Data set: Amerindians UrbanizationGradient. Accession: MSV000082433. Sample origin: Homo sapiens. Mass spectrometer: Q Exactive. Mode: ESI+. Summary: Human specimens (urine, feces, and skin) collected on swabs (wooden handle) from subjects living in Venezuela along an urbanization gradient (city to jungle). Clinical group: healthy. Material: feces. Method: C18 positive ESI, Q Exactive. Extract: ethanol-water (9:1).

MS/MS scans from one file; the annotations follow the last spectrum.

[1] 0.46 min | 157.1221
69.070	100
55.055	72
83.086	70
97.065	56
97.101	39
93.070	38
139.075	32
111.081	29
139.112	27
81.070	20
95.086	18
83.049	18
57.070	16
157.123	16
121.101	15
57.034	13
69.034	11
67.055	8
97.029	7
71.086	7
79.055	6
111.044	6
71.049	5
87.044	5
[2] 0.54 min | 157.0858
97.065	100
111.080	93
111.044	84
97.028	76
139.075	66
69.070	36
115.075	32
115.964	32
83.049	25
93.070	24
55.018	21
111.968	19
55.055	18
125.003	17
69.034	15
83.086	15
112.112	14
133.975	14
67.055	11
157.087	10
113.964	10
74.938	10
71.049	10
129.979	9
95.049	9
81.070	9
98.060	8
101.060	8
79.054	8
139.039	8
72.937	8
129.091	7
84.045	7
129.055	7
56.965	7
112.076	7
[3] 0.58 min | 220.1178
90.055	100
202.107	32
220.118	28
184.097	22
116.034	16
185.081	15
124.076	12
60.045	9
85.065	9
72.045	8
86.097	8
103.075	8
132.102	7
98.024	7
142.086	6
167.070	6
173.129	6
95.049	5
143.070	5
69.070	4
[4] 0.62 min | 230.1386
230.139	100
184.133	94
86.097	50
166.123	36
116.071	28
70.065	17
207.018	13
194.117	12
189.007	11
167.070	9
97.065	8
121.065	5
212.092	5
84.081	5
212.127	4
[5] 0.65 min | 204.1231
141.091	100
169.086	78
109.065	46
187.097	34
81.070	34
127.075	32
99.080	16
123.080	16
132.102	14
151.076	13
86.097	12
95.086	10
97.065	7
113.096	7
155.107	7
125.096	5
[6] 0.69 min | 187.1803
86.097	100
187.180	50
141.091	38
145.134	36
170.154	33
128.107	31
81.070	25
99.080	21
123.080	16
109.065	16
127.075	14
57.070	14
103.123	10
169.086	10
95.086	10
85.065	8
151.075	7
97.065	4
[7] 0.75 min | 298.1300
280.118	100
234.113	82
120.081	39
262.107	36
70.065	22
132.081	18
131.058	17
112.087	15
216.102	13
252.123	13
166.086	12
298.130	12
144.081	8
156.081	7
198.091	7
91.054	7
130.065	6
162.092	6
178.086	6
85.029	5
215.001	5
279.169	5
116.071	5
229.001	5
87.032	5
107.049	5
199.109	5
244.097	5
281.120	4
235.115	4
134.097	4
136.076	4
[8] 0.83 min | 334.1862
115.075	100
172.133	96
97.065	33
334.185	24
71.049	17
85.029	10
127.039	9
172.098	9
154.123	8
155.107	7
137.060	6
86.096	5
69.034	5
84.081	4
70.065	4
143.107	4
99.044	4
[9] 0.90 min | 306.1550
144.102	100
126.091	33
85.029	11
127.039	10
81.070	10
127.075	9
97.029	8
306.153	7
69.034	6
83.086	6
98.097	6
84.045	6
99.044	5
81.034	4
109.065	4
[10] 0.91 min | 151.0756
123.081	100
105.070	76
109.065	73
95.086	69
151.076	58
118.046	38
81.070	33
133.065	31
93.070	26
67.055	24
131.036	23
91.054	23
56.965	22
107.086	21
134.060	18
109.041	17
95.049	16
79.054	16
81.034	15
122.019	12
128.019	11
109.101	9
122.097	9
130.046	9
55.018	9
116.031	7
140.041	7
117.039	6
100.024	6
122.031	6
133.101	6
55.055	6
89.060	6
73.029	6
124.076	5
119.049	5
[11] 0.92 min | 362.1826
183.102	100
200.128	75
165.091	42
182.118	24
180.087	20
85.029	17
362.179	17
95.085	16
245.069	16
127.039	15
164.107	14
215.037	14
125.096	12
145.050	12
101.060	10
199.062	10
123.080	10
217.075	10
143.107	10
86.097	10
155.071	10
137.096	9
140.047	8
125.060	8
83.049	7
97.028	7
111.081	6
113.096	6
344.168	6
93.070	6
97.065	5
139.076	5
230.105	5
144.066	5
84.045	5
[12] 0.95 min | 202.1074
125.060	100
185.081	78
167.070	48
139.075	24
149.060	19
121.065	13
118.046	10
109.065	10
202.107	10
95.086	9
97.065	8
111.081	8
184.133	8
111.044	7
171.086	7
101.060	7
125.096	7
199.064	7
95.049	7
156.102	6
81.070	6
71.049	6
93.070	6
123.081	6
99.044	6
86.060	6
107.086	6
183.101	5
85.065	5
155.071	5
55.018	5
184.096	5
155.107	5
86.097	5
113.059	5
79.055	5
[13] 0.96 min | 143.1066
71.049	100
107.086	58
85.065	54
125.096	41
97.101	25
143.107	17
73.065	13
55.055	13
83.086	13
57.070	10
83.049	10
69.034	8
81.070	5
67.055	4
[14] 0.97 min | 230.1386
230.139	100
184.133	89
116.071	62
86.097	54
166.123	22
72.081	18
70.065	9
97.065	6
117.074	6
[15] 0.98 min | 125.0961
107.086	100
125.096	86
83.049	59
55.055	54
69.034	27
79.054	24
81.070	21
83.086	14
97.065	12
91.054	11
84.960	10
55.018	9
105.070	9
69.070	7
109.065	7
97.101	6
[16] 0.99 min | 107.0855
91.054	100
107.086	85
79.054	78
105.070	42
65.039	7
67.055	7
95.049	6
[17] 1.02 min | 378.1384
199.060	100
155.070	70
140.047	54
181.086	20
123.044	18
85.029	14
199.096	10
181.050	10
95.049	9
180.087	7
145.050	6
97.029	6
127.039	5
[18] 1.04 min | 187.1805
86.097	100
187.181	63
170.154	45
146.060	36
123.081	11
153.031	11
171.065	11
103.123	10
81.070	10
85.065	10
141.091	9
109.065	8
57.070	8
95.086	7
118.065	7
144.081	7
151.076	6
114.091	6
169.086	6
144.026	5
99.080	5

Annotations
1 (157.1221): Likely formula C9H16O2 ([M+H]+, ion C9H17O2+). Class: Lactones.
Assigned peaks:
- 55.055: C4H7+
- 57.034: C3H5O+
- 57.070: C4H9+
- 67.055: C5H7+ (C4H10O2 lost)
- 69.034: C4H5O+ (C5H12O lost)
- 69.070: C5H9+ (C4H8O2 lost)
- 71.049: C4H7O+ (C5H10O lost)
- 71.086: C5H11+ (C4H6O2 lost)
- 79.055: C6H7+ (C3H10O2 lost)
- 81.070: C6H9+ (C3H8O2 lost)
- 83.049: C5H7O+ (C4H10O lost)
- 83.086: C6H11+ (C3H6O2 lost)
- 87.044: C4H7O2+ (C5H10 lost)
- 93.070: C7H9+ (C2H8O2 lost)
- 95.086: C7H11+ (C2H6O2 lost)
- 97.065: C6H9O+ (C3H8O lost)
- 97.101: C7H13+ (C2H4O2 lost)
- 111.081: C7H11O+ (C2H6O lost)
- 139.112: C9H15O+ (H2O lost)
- 157.123: C9H17O2+ (precursor)
Ranked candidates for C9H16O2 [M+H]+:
- Hept-trans-2-en-1-yl acetate, CCCCC=CCOC(C)=O 7%
- hex-2-en-1-yl propanoate, CCCC=CCOC(=O)CC 6%
- Delta-nonalactone, CCCCC1CCCC(=O)O1 4%
- Allyl hexanoate, C=CCOC(=O)CCCCC 3%
- not listed 80%
2 (157.0858): Ion formula C8H13O3+; adduct and structure open.
Assigned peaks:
- 55.018: C3H3O+
- 55.055: C4H7+
- 67.055: C5H7+ (C3H6O3 lost)
- 69.034: C4H5O+ (C4H8O2 lost)
- 69.070: C5H9+ (C3H4O3 lost)
- 71.049: C4H7O+ (C4H6O2 lost)
- 79.054: C6H7+ (C2H6O3 lost)
- 81.070: C6H9+ (C2H4O3 lost)
- 83.049: C5H7O+ (C3H6O2 lost)
- 83.086: C6H11+ (C2H2O3 lost)
- 93.070: C7H9+ (CH2O2 + H2O lost)
- 95.049: C6H7O+ (C2H6O2 lost)
- 97.028: C5H5O2+ (C3H8O lost)
- 97.065: C6H9O+ (C2H4O2 lost)
- 101.060: C5H9O2+ (C3H4O lost)
- 111.044: C6H7O2+ (C2H6O lost)
- 111.080: C7H11O+ (CH2O2 lost)
- 115.075: C6H11O2+ (C2H2O lost)
- 129.055: C6H9O3+ (C2H4 lost)
- 129.091: C7H13O2+ (CO lost)
- 139.075: C8H11O2+ (H2O lost)
- 157.087: C8H13O3+ (precursor)
3 (220.1178): Ion formula C9H18NO5+; adduct and structure open.
Assigned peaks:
- 60.045: C2H6NO+
- 69.070: C5H9+
- 72.045: C3H6NO+
- 85.065: C5H9O+
- 86.097: C5H12N+
- 90.055: C3H8NO2+
- 95.049: C6H7O+
- 98.024: C4H4NO2+
- 103.075: C5H11O2+
- 116.034: C4H6NO3+
- 124.076: C7H10NO+ (C2H8O4 lost)
- 132.102: C6H14NO2+ (C3H4O3 lost)
- 142.086: C7H12NO2+ (C2H6O3 lost)
- 143.070: C7H11O3+ (C2H7NO2 lost)
- 167.070: C9H11O3+ (2 H2O + NH3 lost)
- 184.097: C9H14NO3+ (2 H2O lost)
- 185.081: C9H13O4+ (H2O + NH3 lost)
- 202.107: C9H16NO4+ (H2O lost)
- 220.118: C9H18NO5+ (precursor)
4 (230.1386): Likely formula C11H19NO4 ([M+H]+, ion C11H20NO4+). Class: Carboxylic acids and derivatives.
Assigned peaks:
- 70.065: C4H8N+
- 84.081: C5H10N+
- 86.097: C5H12N+
- 97.065: C6H9O+
- 116.071: C5H10NO2+
- 121.065: C8H9O+
- 166.123: C10H16NO+ (CH2O2 + H2O lost)
- 167.070: C9H11O3+ (C2H9NO lost)
- 184.133: C10H18NO2+ (CH2O2 lost)
- 194.117: C11H16NO2+ (2 H2O lost)
- 212.127: C11H18NO3+ (H2O lost)
- 230.139: C11H20NO4+ (precursor)
Ranked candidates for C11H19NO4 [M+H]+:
- 1-(5-carboxypentyl)pyrrolidine-2-carboxylic acid, O=C(O)CCCCCN1CCCC1C(=O)O 48%
- CC(C)CC(C(=O)O)N1CCCC1C(=O)O 4%
- not listed 48%
5 (204.1231): Ion formula C9H18NO4+; adduct and structure open.
Assigned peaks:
- 81.070: C6H9+
- 95.086: C7H11+
- 97.065: C6H9O+
- 99.080: C6H11O+
- 109.065: C7H9O+ (C2H9NO3 lost)
- 113.096: C7H13O+ (C2H5NO3 lost)
- 127.075: C7H11O2+ (C2H7NO2 lost)
- 141.091: C8H13O2+ (CH5NO2 lost)
- 151.076: C9H11O2+ (2 H2O + NH3 lost)
- 169.086: C9H13O3+ (H2O + NH3 lost)
- 187.097: C9H15O4+ (NH3 lost)
6 (187.1803): Likely formula C10H22N2O ([M+H]+, ion C10H23N2O+).
Assigned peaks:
- 57.070: C4H9+
- 81.070: C6H9+
- 85.065: C5H9O+
- 86.097: C5H12N+
- 95.086: C7H11+ (C3H12N2O lost)
- 97.065: C6H9O+ (C4H14N2 lost)
- 99.080: C6H11O+ (C4H12N2 lost)
- 103.123: C5H15N2+ (C5H8O lost)
- 128.107: C7H14NO+ (C3H9N lost)
- 145.134: C7H17N2O+ (C3H6 lost)
- 170.154: C10H20NO+ (NH3 lost)
- 187.180: C10H23N2O+ (precursor)
7 (298.1300): Likely formula C14H19NO6 ([M+H]+, ion C14H20NO6+). Class: Carboxylic acids and derivatives.
Assigned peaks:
- 70.065: C4H8N+
- 85.029: C4H5O2+
- 91.054: C7H7+
- 107.049: C7H7O+
- 116.071: C5H10NO2+
- 120.081: C8H10N+
- 130.065: C9H8N+
- 132.081: C9H10N+
- 134.097: C9H12N+
- 136.076: C8H10NO+
- 144.081: C10H10N+
- 156.081: C11H10N+
- 162.092: C10H12NO+
- 166.086: C9H12NO2+
- 178.086: C10H12NO2+
- 198.091: C13H12NO+
- 216.102: C13H14NO2+ (CH6O4 lost)
- 234.113: C13H16NO3+ (CH2O2 + H2O lost)
- 244.097: C14H14NO3+ (3 H2O lost)
- 252.123: C13H18NO4+ (CH2O2 lost)
- 262.107: C14H16NO4+ (2 H2O lost)
- 280.118: C14H18NO5+ (H2O lost)
- 298.130: C14H20NO6+ (precursor)
Ranked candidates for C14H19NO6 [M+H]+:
- O=C(O)C(Cc1ccccc1)NCC1(O)OCC(O)C1O 24%
- O=C(O)C(Cc1ccccc1)NCC(=O)C(O)C(O)CO 19%
- not listed 57%
8 (334.1862): Best ion formula, uncertain: C15H28NO7+.
Assigned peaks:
- 69.034: C4H5O+
- 70.065: C4H8N+
- 71.049: C4H7O+
- 84.081: C5H10N+
- 85.029: C4H5O2+
- 86.096: C5H12N+
- 97.065: C6H9O+
- 99.044: C5H7O2+
- 115.075: C6H11O2+
- 127.039: C6H7O3+
- 137.060: C8H9O2+
- 143.107: C8H15O2+
- 154.123: C9H16NO+
- 155.107: C9H15O2+
- 172.098: C8H14NO3+
- 172.133: C9H18NO2+
- 334.185: C15H28NO7+ (precursor)
9 (306.1550): Ion formula C13H24NO7+; adduct and structure open.
Assigned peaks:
- 69.034: C4H5O+
- 81.034: C5H5O+
- 81.070: C6H9+
- 83.086: C6H11+
- 84.045: C4H6NO+
- 85.029: C4H5O2+
- 97.029: C5H5O2+
- 98.097: C6H12N+
- 99.044: C5H7O2+
- 109.065: C7H9O+
- 126.091: C7H12NO+
- 127.039: C6H7O3+
- 127.075: C7H11O2+
- 144.102: C7H14NO2+
- 306.153: C13H24NO7+ (precursor)
10 (151.0756): Ion formula C9H11O2+; adduct and structure open.
Assigned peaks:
- 55.018: C3H3O+ (C6H8O lost)
- 55.055: C4H7+ (C5H4O2 lost)
- 67.055: C5H7+ (C4H4O2 lost)
- 73.029: C3H5O2+ (C6H6 lost)
- 79.054: C6H7+ (C3H4O2 lost)
- 81.034: C5H5O+ (C4H6O lost)
- 81.070: C6H9+ (C3H2O2 lost)
- 91.054: C7H7+ (C2H4O2 lost)
- 93.070: C7H9+ (C2H2O2 lost)
- 95.049: C6H7O+ (C3H4O lost)
- 95.086: C7H11+ (C2O2 lost)
- 105.070: C8H9+ (CH2O2 lost)
- 107.086: C8H11+ (CO2 lost)
- 109.065: C7H9O+ (C2H2O lost)
- 133.065: C9H9O+ (H2O lost)
- 151.076: C9H11O2+ (precursor)
11 (362.1826): Ion formula C16H28NO8+; adduct and structure open.
Assigned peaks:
- 83.049: C5H7O+
- 85.029: C4H5O2+
- 93.070: C7H9+
- 95.085: C7H11+
- 97.028: C5H5O2+
- 97.065: C6H9O+
- 101.060: C5H9O2+
- 111.081: C7H11O+
- 113.096: C7H13O+
- 125.060: C7H9O2+
- 127.039: C6H7O3+
- 137.096: C9H13O+
- 139.076: C8H11O2+
- 143.107: C8H15O2+
- 145.050: C6H9O4+
- 155.071: C8H11O3+
- 164.107: C10H14NO+
- 165.091: C10H13O2+
- 180.087: C6H14NO5+
- 182.118: C10H16NO2+
- 183.102: C10H15O3+
- 200.128: C10H18NO3+
- 362.179: C16H28NO8+ (precursor)
12 (202.1074): Ion formula C9H16NO4+; adduct and structure open.
Assigned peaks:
- 55.018: C3H3O+
- 71.049: C4H7O+
- 79.055: C6H7+
- 81.070: C6H9+
- 85.065: C5H9O+
- 93.070: C7H9+
- 95.049: C6H7O+
- 95.086: C7H11+
- 97.065: C6H9O+
- 99.044: C5H7O2+
- 101.060: C5H9O2+
- 107.086: C8H11+ (CH5NO4 lost)
- 109.065: C7H9O+ (C2H7NO3 lost)
- 111.044: C6H7O2+ (C3H9NO2 lost)
- 111.081: C7H11O+ (C2H5NO3 lost)
- 113.059: C6H9O2+ (C3H7NO2 lost)
- 121.065: C8H9O+ (CH7NO3 lost)
- 125.060: C7H9O2+ (C2H7NO2 lost)
- 139.075: C8H11O2+ (CH5NO2 lost)
- 149.060: C9H9O2+ (2 H2O + NH3 lost)
- 155.071: C8H11O3+ (CH5NO lost)
- 156.102: C8H14NO2+ (CH2O2 lost)
- 167.070: C9H11O3+ (H2O + NH3 lost)
- 185.081: C9H13O4+ (NH3 lost)
- 202.107: C9H16NO4+ (precursor)
13 (143.1066): Ion formula C8H15O2+; adduct and structure open.
Assigned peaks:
- 55.055: C4H7+ (C4H8O2 lost)
- 57.070: C4H9+ (C4H6O2 lost)
- 67.055: C5H7+ (C3H8O2 lost)
- 69.034: C4H5O+ (C4H10O lost)
- 71.049: C4H7O+ (C4H8O lost)
- 73.065: C4H9O+ (C4H6O lost)
- 81.070: C6H9+ (C2H6O2 lost)
- 83.049: C5H7O+ (C3H8O lost)
- 83.086: C6H11+ (C2H4O2 lost)
- 85.065: C5H9O+ (C3H6O lost)
- 97.101: C7H13+ (CH2O2 lost)
- 107.086: C8H11+ (2 H2O lost)
- 143.107: C8H15O2+ (precursor)
14 (230.1386): Likely formula C11H19NO4 ([M+H]+, ion C11H20NO4+).
Assigned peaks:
- 70.065: C4H8N+
- 72.081: C4H10N+
- 86.097: C5H12N+
- 97.065: C6H9O+
- 116.071: C5H10NO2+
- 166.123: C10H16NO+ (CH2O2 + H2O lost)
- 184.133: C10H18NO2+ (CH2O2 lost)
- 230.139: C11H20NO4+ (precursor)
15 (125.0961): Ion formula C8H13O+; adduct and structure open. May be an in-source fragment.
Assigned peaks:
- 55.018: C3H3O+ (C5H10 lost)
- 55.055: C4H7+ (C4H6O lost)
- 69.034: C4H5O+ (C4H8 lost)
- 69.070: C5H9+ (C3H4O lost)
- 79.054: C6H7+ (C2H6O lost)
- 81.070: C6H9+ (C2H4O lost)
- 83.049: C5H7O+ (C3H6 lost)
- 83.086: C6H11+ (C2H2O lost)
- 91.054: C7H7+ (CH6O lost)
- 97.065: C6H9O+ (C2H4 lost)
- 97.101: C7H13+ (CO lost)
- 107.086: C8H11+ (H2O lost)
- 109.065: C7H9O+ (CH4 lost)
16 (107.0855): Ion formula C8H11+; adduct and structure open.
Assigned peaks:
- 65.039: C5H5+ (C3H6 lost)
- 67.055: C5H7+ (C3H4 lost)
- 79.054: C6H7+ (C2H4 lost)
- 91.054: C7H7+ (CH4 lost)
- 107.086: C8H11+ (precursor)
17 (378.1384): Glucosyringic acid, COc1cc(C(=O)O)cc(OC)c1OC1OC(CO)C(O)C(O)C1O or a close isomer (C15H20O10, [M+NH4]+). Class: Tannins.
Assigned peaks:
- 85.029: C4H5O2+
- 95.049: C6H7O+
- 97.029: C5H5O2+
- 123.044: C7H7O2+
- 127.039: C6H7O3+
- 140.047: C7H8O3+•
- 145.050: C6H9O4+
- 155.070: C8H11O3+
- 180.087: C6H14NO5+
- 181.050: C9H9O4+
- 181.086: C10H13O3+
- 199.060: C9H11O5+
- 199.096: C10H15O4+
Ranked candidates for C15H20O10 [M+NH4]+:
- Glucosyringic acid, COc1cc(C(=O)O)cc(OC)c1OC1OC(CO)C(O)C(O)C1O 40%
- Benzoic acid + 1O, 2MeO, O-Hex, COc1cc(C(=O)OC2OC(CO)C(O)C(O)C2O)cc(OC)c1O 12%
- not listed 48%
18 (187.1805): Likely formula C10H22N2O ([M+H]+, ion C10H23N2O+). Class: Carboximidic acids and derivatives.
Assigned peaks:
- 57.070: C4H9+
- 81.070: C6H9+
- 85.065: C5H9O+
- 86.097: C5H12N+
- 95.086: C7H11+ (C3H12N2O lost)
- 99.080: C6H11O+ (C4H12N2 lost)
- 103.123: C5H15N2+ (C5H8O lost)
- 114.091: C6H12NO+ (C4H11N lost)
- 170.154: C10H20NO+ (NH3 lost)
- 187.181: C10H23N2O+ (precursor)
